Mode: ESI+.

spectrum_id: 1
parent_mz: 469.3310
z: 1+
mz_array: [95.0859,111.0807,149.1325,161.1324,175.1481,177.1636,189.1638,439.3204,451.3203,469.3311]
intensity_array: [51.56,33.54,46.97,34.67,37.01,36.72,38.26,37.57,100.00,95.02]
label: ["C7H11+","C7H11O+","C11H17+","C12H17+","C13H19+","C13H21+","C14H21+","C29H43O3+","C30H43O3+","C30H45O4+ (precursor)"]
Assignment: The ion is C30H45O4+. Possibly formed in the source. It comes off at 6.0 min.

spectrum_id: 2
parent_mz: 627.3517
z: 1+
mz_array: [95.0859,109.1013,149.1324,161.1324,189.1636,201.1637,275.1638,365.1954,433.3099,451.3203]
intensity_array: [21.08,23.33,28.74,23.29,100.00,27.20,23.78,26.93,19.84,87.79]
label: ["C7H11+","C8H13+","C11H17+","C12H17+","C14H21+","C15H21+","C17H23O3+","C20H29O6+","C30H41O2+","C30H43O3+"]
Assignment: The ion is C36H51O9+. It comes off at 6.0 min.

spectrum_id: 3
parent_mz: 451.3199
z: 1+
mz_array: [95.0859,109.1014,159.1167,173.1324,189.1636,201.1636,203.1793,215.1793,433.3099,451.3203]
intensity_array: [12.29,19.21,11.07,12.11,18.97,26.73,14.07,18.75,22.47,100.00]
label: ["C7H11+","C8H13+","C12H15+","C13H17+","C14H21+","C15H21+","C15H23+","C16H23+","C30H41O2+","C30H43O3+ (precursor)"]
Assignment: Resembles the [M+H]+ spectrum of a known compound (CC(=CCCC(C)C1CCC2(C)C3=CCC4C(C)(C)C(=O)CCC4(C)C3CCC12C)C(=O)O, m/z 455.3520); the precursor differs by -H4. Ion C30H43O3+, neutral C30H42O3. The link is tentative. Possibly an in-source product of scan 1. It comes off at 6.0 min.

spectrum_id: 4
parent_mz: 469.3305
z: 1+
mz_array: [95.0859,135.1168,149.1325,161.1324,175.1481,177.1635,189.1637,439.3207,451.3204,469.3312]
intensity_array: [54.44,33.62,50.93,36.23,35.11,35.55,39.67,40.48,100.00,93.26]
label: ["C7H11+","C10H15+","C11H17+","C12H17+","C13H19+","C13H21+","C14H21+","C29H43O3+","C30H43O3+","C30H45O4+ (precursor)"]
Assignment: The ion is C30H45O4+. Likely class: Prenol lipids. Possibly formed in the source. It comes off at 6.0 min.

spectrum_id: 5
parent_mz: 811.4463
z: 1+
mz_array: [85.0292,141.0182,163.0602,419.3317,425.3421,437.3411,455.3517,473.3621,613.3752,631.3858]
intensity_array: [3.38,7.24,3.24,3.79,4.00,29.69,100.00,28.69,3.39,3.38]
label: [null,"C6H5O4+",null,null,"C29H45O2+","C30H45O2+","C30H47O3+","C30H49O4+",null,null]
Assignment: Likely formula C42H66O15 ([M+H]+, ion C42H67O15+). It comes off at 6.1 min.
Structure candidates for C42H66O15 [M+H]+, most likely first: Azukisaponin III, CC1(C(=O)O)CCC2(C)CCC3(C)C(=CCC4C5(C)CCC(OC6OC(C(=O)O)C(O)C(O)C6OC6OC(CO)C(O)C(O)C6O)C(C)(CO)C5CCC43C)C2C1 10%; not listed 90%

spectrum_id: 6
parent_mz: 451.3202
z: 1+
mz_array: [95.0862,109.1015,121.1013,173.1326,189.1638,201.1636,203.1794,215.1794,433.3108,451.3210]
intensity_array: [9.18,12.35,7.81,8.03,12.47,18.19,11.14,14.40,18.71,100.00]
label: ["C7H11+","C8H13+","C9H13+","C13H17+","C14H21+","C15H21+","C15H23+","C16H23+","C30H41O2+","C30H43O3+ (precursor)"]
Assignment: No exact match. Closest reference: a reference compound, CC(=CCCC(C)C1CCC2(C)C3=CCC4C(C)(C)C(=O)CCC4(C)C3CCC12C)C(=O)O ([M+H]+ 455.3520), shifted by -4.0313 (-H4). Ion C30H43O3+, neutral C30H42O3. The link is tentative. May be an in-source fragment of scan 1. It comes off at 6.1 min.

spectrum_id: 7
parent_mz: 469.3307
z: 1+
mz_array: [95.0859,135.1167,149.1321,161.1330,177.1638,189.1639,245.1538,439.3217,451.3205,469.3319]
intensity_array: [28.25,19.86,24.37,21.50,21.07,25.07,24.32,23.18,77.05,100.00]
label: ["C7H11+","C10H15+","C11H17+","C12H17+","C13H21+","C14H21+","C16H21O2+","C29H43O3+","C30H43O3+","C30H45O4+ (precursor)"]
Assignment: The ion is C30H45O4+. Likely class: Prenol lipids. Possibly formed in the source. It comes off at 6.1 min.

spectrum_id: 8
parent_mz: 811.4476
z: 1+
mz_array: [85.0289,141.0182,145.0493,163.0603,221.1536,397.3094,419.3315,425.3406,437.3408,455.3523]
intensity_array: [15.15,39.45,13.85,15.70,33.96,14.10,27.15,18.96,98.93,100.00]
label: ["C4H5O2+","C6H5O4+","C6H9O4+","C6H11O5+","C14H21O2+","C27H41O2+","C30H43O+","C29H45O2+","C30H45O2+","C30H47O3+"]
Assignment: Likely formula C42H66O15 ([M+H]+, ion C42H67O15+). It comes off at 6.1 min.
Structure candidates for C42H66O15 [M+H]+, most likely first: Azukisaponin III, CC1(C(=O)O)CCC2(C)CCC3(C)C(=CCC4C5(C)CCC(OC6OC(C(=O)O)C(O)C(O)C6OC6OC(CO)C(O)C(O)C6O)C(C)(CO)C5CCC43C)C2C1 12%; not listed 88%

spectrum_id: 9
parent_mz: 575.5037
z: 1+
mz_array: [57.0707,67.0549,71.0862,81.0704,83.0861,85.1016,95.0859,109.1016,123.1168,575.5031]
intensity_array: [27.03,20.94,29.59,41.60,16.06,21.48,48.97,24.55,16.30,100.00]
label: ["C4H9+","C5H7+","C5H11+","C6H9+","C6H11+","C6H13+","C7H11+","C8H13+","C9H15+","C37H67O4+ (precursor)"]
Assignment: Likely formula C37H68O5 ([M+H-H2O]+, ion C37H67O4+). Likely class: Glycerolipids. It comes off at 6.1 min.

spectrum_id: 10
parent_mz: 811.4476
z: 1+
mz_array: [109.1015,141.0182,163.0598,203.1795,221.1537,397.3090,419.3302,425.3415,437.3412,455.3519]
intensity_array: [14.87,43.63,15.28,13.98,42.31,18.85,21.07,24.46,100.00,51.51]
label: ["C8H13+","C6H5O4+","C6H11O5+","C15H23+","C14H21O2+","C27H41O2+",null,"C29H45O2+","C30H45O2+","C30H47O3+"]
Assignment: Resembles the [M+H]+ spectrum of (3beta,5xi,9xi)-3-{[2-O-(beta-D-Glucopyranosyl)-beta-D-glucopyranosyl]oxy}-23-hydroxyolean-12-en-28-oic acid (CC1(C)CCC2(C(=O)O)CCC3(C)C(=CCC4C5(C)CCC(OC6OC(CO)C(O)C(O)C6OC6OC(CO)C(O)C(O)C6O)C(C)(CO)C5CCC43C)C2C1, m/z 797.4682); the precursor differs by +O -H2. Ion C42H67O15+, neutral C42H66O15. The scaffold is a hypothesis. It comes off at 6.1 min.

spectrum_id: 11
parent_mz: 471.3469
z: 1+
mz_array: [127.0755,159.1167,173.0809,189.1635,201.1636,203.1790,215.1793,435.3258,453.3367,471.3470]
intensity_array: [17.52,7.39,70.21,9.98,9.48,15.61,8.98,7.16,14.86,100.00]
label: ["C7H11O2+","C12H15+","C8H13O4+","C14H21+","C15H21+","C15H23+","C16H23+","C30H43O2+","C30H45O3+","C30H47O4+ (precursor)"]
Assignment: The ion is C30H47O4+. It comes off at 6.1 min.

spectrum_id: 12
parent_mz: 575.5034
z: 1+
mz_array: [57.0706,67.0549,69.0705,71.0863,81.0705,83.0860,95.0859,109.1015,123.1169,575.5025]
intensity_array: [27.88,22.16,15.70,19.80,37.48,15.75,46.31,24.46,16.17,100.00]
label: ["C4H9+","C5H7+","C5H9+","C5H11+","C6H9+","C6H11+","C7H11+","C8H13+","C9H15+","C37H67O4+ (precursor)"]
Assignment: Likely formula C37H68O5 ([M+H-H2O]+, ion C37H67O4+). Likely class: Glycerolipids. It comes off at 6.1 min.

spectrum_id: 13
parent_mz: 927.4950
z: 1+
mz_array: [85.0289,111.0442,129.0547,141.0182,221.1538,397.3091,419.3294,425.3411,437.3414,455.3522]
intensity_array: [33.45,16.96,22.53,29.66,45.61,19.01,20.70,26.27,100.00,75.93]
label: ["C4H5O2+","C6H7O2+","C6H9O3+","C6H5O4+","C14H21O2+","C27H41O2+","C30H43O+","C29H45O2+","C30H45O2+","C30H47O3+"]
Assignment: Likely formula C47H74O18 ([M+H]+, ion C47H75O18+). It comes off at 6.1 min.

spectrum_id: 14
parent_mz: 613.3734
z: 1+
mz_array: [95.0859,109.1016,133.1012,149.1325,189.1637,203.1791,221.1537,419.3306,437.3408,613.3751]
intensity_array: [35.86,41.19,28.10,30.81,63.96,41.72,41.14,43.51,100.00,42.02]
label: ["C7H11+","C8H13+","C10H13+","C11H17+","C14H21+","C15H23+",null,"C30H43O+","C30H45O2+","C36H53O8+ (precursor)"]
Assignment: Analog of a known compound (CC(=O)OCC1(C)C(OC(C)=O)CCC2(C)CC3CCC4C(=CC(=O)C5C(C)(C)C(OC(C)=O)CCC45C)CC3(C)CC21); mass difference +13.9793, +O -H2. Likely C36H52O8, observed as [M+H]+. The link is tentative. It comes off at 6.1 min.

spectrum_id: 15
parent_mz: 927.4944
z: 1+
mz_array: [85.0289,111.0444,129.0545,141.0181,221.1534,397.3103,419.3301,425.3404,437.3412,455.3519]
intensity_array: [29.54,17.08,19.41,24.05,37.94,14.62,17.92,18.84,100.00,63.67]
label: ["C4H5O2+","C6H7O2+","C6H9O3+","C6H5O4+","C14H21O2+","C27H41O2+","C30H43O+","C29H45O2+","C30H45O2+","C30H47O3+"]
Assignment: Likely formula C47H74O18 ([M+H]+, ion C47H75O18+). It comes off at 6.1 min.

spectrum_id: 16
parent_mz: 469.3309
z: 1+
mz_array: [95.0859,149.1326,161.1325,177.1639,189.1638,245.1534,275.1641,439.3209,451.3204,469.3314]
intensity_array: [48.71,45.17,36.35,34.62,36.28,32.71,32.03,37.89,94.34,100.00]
label: ["C7H11+","C11H17+","C12H17+","C13H21+","C14H21+","C16H21O2+","C17H23O3+","C29H43O3+","C30H43O3+","C30H45O4+ (precursor)"]
Assignment: The ion is C30H45O4+. Possibly formed in the source. It comes off at 6.1 min.

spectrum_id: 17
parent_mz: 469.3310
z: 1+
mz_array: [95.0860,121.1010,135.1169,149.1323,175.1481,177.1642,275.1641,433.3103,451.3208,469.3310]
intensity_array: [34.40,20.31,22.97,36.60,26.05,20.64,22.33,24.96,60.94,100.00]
label: ["C7H11+","C9H13+","C10H15+","C11H17+","C13H19+","C13H21+",null,"C30H41O2+","C30H43O3+","C30H45O4+ (precursor)"]
Assignment: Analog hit: Asiatic Acid | CC1CCC2(C(=O)O)CCC3(C)C(=CCC4C5(C)CC(O)C(O)C(C)(CO)C5CCC43C)C2C1C | [M+H-H2O]+ | delta -2.0157 | -H2. That gives C30H45O4+. Treat the relationship as a lead only. It comes off at 6.2 min.

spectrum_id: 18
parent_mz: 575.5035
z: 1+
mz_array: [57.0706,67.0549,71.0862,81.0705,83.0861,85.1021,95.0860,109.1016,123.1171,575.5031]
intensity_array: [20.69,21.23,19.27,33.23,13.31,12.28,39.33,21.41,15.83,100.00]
label: ["C4H9+","C5H7+","C5H11+","C6H9+","C6H11+","C6H13+","C7H11+","C8H13+","C9H15+","C37H67O4+ (precursor)"]
Assignment: Likely formula C37H68O5 ([M+H-H2O]+, ion C37H67O4+). Likely class: Glycerolipids. It comes off at 6.2 min.

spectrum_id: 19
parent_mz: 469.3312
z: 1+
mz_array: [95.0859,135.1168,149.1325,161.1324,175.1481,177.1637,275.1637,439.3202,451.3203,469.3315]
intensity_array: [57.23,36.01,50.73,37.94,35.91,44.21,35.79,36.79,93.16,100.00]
label: ["C7H11+","C10H15+","C11H17+","C12H17+","C13H19+","C13H21+","C17H23O3+","C29H43O3+","C30H43O3+","C30H45O4+ (precursor)"]
Assignment: The ion is C30H45O4+. Likely class: Prenol lipids. Possibly formed in the source. It comes off at 6.2 min.

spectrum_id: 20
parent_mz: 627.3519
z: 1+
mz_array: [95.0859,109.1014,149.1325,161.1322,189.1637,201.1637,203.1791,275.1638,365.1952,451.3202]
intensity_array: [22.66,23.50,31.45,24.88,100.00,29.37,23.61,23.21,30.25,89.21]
label: ["C7H11+","C8H13+","C11H17+","C12H17+","C14H21+","C15H21+","C15H23+","C17H23O3+","C20H29O6+","C30H43O3+"]
Assignment: The ion is C36H51O9+. It comes off at 6.2 min.

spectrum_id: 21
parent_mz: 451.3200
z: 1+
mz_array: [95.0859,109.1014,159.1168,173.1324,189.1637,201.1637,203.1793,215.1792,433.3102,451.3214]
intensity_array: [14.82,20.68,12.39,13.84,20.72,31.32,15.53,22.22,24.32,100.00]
label: ["C7H11+","C8H13+","C12H15+","C13H17+","C14H21+","C15H21+","C15H23+","C16H23+","C30H41O2+","C30H43O3+ (precursor)"]
Assignment: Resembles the [M+H]+ spectrum of a known compound (CC(=CCCC(C)C1CCC2(C)C3=CCC4C(C)(C)C(=O)CCC4(C)C3CCC12C)C(=O)O, m/z 455.3520); the precursor differs by -H4. Formula C30H42O3, [M+H]+. The link is tentative. Co-elutes with scan 16, which gives this ion as a fragment: possibly formed in the source. It comes off at 6.2 min.

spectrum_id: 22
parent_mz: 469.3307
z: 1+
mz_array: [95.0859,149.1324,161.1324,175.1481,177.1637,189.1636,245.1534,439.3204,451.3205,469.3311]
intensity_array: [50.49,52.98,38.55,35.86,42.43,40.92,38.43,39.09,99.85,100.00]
label: ["C7H11+","C11H17+","C12H17+","C13H19+","C13H21+","C14H21+","C16H21O2+","C29H43O3+","C30H43O3+","C30H45O4+ (precursor)"]
Assignment: The ion is C30H45O4+. Likely class: Prenol lipids. Possibly formed in the source. It comes off at 6.2 min.

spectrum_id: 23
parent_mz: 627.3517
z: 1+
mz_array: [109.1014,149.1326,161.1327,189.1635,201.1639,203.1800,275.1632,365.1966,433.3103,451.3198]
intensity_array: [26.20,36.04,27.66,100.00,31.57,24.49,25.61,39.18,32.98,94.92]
label: ["C8H13+","C11H17+","C12H17+","C14H21+","C15H21+","C15H23+","C17H23O3+","C20H29O6+","C30H41O2+","C30H43O3+"]
Assignment: The ion is C36H51O9+. It comes off at 6.2 min.

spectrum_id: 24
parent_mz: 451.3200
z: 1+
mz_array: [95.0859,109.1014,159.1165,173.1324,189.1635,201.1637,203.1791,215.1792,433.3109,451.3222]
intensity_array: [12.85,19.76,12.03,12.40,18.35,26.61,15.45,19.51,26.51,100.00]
label: ["C7H11+","C8H13+","C12H15+","C13H17+","C14H21+","C15H21+","C15H23+","C16H23+","C30H41O2+","C30H43O3+ (precursor)"]
Assignment: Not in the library, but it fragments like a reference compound (CC(=CCCC(C)C1CCC2(C)C3=CCC4C(C)(C)C(=O)CCC4(C)C3CCC12C)C(=O)O) offset by -4.0313 = -H4. So [M+H]+ of C30H42O3. The scaffold is a hypothesis. Possibly an in-source product of scan 19. It comes off at 6.2 min.

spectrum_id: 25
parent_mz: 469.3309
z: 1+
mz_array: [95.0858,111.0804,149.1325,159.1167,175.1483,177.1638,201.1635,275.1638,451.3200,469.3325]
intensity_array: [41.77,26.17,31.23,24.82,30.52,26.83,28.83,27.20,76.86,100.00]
label: ["C7H11+","C7H11O+","C11H17+","C12H15+","C13H19+","C13H21+","C15H21+","C17H23O3+","C30H43O3+","C30H45O4+ (precursor)"]
Assignment: The ion is C30H45O4+. Likely class: Prenol lipids. Possibly formed in the source. It comes off at 6.2 min.

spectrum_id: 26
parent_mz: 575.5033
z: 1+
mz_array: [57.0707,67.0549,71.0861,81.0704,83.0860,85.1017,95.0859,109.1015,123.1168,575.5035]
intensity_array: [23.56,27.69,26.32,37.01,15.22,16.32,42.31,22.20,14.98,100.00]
label: ["C4H9+","C5H7+","C5H11+","C6H9+","C6H11+","C6H13+","C7H11+","C8H13+","C9H15+","C37H67O4+ (precursor)"]
Assignment: Likely formula C37H68O5 ([M+H-H2O]+, ion C37H67O4+). Likely class: Glycerolipids. It comes off at 6.2 min.

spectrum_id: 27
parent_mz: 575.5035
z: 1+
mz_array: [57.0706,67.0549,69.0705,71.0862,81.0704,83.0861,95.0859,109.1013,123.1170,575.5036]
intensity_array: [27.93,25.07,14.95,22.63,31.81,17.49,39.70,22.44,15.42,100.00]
label: ["C4H9+","C5H7+","C5H9+","C5H11+","C6H9+","C6H11+","C7H11+","C8H13+","C9H15+","C37H67O4+ (precursor)"]
Assignment: Likely formula C37H68O5 ([M+H-H2O]+, ion C37H67O4+). Likely class: Glycerolipids. It comes off at 6.3 min.

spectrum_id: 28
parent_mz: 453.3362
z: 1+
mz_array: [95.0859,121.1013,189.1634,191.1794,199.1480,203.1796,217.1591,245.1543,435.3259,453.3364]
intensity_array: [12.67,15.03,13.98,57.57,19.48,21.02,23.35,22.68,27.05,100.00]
label: ["C7H11+","C9H13+","C14H21+","C14H23+","C15H19+","C15H23+","C15H21O+","C16H21O2+","C30H43O2+","C30H45O3+ (precursor)"]
Assignment: The ion is C30H45O3+. It comes off at 6.3 min.

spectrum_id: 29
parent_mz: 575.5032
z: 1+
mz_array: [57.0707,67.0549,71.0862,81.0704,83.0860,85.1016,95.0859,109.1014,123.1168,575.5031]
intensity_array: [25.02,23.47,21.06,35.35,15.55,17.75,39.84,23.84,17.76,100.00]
label: ["C4H9+","C5H7+","C5H11+","C6H9+","C6H11+","C6H13+","C7H11+","C8H13+","C9H15+","C37H67O4+ (precursor)"]
Assignment: Likely formula C37H68O5 ([M+H-H2O]+, ion C37H67O4+). Likely class: Glycerolipids. It comes off at 6.3 min.

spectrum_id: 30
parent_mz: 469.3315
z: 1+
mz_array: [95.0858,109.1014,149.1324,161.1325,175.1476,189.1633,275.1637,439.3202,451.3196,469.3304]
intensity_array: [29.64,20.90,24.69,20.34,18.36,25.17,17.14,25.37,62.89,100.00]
label: ["C7H11+","C8H13+","C11H17+","C12H17+","C13H19+","C14H21+","C17H23O3+","C29H43O3+","C30H43O3+","C30H45O4+ (precursor)"]
Assignment: The ion is C30H45O4+. Possibly formed in the source. It comes off at 6.3 min.

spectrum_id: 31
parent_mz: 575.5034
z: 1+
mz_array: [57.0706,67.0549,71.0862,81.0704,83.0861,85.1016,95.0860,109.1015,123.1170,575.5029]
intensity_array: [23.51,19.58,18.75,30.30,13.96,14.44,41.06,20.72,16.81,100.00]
label: ["C4H9+","C5H7+","C5H11+","C6H9+","C6H11+","C6H13+","C7H11+","C8H13+","C9H15+","C37H67O4+ (precursor)"]
Assignment: Likely formula C37H68O5 ([M+H-H2O]+, ion C37H67O4+). It comes off at 6.3 min.

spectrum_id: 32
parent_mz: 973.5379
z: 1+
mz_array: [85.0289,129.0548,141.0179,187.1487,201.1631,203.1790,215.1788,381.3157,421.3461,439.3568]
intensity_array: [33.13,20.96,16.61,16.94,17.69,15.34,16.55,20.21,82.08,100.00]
label: ["C4H5O2+","C6H9O3+","C6H5O4+","C14H19+","C15H21+","C15H23+","C16H23+","C27H41O+","C30H45O+","C30H47O2+"]
Assignment: Likely formula C49H80O19 ([M+H]+, ion C49H81O19+). It comes off at 6.3 min.

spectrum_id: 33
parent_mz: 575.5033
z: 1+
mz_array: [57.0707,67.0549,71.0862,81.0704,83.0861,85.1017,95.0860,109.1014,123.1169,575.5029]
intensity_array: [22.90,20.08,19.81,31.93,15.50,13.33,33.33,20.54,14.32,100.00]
label: ["C4H9+","C5H7+","C5H11+","C6H9+","C6H11+","C6H13+","C7H11+","C8H13+","C9H15+","C37H67O4+ (precursor)"]
Assignment: Likely formula C37H68O5 ([M+H-H2O]+, ion C37H67O4+). Likely class: Glycerolipids. It comes off at 6.3 min.

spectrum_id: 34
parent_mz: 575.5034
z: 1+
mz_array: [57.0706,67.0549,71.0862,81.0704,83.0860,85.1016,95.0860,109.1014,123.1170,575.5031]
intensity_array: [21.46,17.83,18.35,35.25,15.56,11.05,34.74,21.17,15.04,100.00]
label: ["C4H9+","C5H7+","C5H11+","C6H9+","C6H11+","C6H13+","C7H11+","C8H13+","C9H15+","C37H67O4+ (precursor)"]
Assignment: Likely formula C37H68O5 ([M+H-H2O]+, ion C37H67O4+). Likely class: Glycerolipids. It comes off at 6.3 min.

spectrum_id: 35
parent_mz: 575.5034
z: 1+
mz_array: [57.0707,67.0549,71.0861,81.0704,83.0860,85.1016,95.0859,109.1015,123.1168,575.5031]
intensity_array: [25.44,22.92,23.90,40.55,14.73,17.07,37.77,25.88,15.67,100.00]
label: ["C4H9+","C5H7+","C5H11+","C6H9+","C6H11+","C6H13+","C7H11+","C8H13+","C9H15+","C37H67O4+ (precursor)"]
Assignment: Likely formula C37H68O5 ([M+H-H2O]+, ion C37H67O4+). Likely class: Glycerolipids. It comes off at 6.4 min.

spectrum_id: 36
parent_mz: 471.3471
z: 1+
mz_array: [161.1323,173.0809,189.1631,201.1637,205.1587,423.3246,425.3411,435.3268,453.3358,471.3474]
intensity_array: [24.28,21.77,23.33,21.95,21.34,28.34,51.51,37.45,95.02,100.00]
label: ["C12H17+","C8H13O4+","C14H21+","C15H21+","C14H21O+","C29H43O2+","C29H45O2+","C30H43O2+","C30H45O3+","C30H47O4+ (precursor)"]
Assignment: The ion is C30H47O4+. It comes off at 6.4 min.

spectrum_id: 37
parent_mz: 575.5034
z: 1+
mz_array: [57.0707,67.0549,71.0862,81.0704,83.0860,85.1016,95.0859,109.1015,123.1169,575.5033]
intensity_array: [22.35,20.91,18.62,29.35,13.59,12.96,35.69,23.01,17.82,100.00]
label: ["C4H9+","C5H7+","C5H11+","C6H9+","C6H11+","C6H13+","C7H11+","C8H13+","C9H15+","C37H67O4+ (precursor)"]
Assignment: Likely formula C37H68O5 ([M+H-H2O]+, ion C37H67O4+). Likely class: Glycerolipids. It comes off at 6.4 min.

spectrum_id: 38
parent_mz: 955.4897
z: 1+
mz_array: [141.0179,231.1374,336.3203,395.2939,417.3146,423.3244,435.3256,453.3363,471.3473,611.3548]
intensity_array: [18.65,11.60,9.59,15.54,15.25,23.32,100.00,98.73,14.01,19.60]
label: ["C6H5O4+","C15H19O2+",null,"C27H39O2+","C30H41O+","C29H43O2+","C30H43O2+","C30H45O3+","C30H47O4+",null]
Assignment: The ion is C48H75O19+. It comes off at 6.4 min.

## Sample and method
Organism or sample type: Robinia viscosa
Instrument: Orbitrap Fusion
Setting: botanical garden, adult live plants
Dataset: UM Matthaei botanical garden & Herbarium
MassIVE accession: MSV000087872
